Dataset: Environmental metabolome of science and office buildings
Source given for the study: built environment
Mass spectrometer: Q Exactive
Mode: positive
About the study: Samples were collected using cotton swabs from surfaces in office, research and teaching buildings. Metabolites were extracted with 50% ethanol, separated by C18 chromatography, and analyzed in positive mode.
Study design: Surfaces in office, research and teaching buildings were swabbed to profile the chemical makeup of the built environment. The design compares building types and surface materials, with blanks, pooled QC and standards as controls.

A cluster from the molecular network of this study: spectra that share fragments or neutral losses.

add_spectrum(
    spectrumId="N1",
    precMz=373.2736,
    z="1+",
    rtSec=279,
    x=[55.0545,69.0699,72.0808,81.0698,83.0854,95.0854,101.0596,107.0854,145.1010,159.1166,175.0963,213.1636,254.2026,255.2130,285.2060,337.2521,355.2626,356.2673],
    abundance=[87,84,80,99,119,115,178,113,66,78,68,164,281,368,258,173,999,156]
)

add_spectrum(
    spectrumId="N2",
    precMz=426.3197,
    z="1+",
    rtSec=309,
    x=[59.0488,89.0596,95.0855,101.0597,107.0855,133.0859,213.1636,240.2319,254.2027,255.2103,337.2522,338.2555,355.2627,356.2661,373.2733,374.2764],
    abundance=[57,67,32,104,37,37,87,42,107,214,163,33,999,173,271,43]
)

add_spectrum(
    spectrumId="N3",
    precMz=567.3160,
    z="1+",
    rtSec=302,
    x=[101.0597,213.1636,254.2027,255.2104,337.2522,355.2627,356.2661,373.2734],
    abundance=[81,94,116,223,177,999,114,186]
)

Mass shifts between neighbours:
N2 = N1 +H7NO2 (53.0461)
N3 = N1 +C6H10O7 (194.0424)

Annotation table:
N2: Tentative: cholic acid (C24H40O5, [M+NH4]+), CC(CCC(=O)O)C1CCC2C3C(O)CC4CC(O)CCC4(C)C3CC(O)C12C, or a close isomer. Compound class: Lipids and lipid-like molecules > Steroids and steroid derivatives.
N1: The ion is C24H37O3+. Likely class: Steroids and steroid derivatives. Confidence 1.00.
N3: The ion is C30H47O10+. Likely class: Steroids and steroid derivatives.
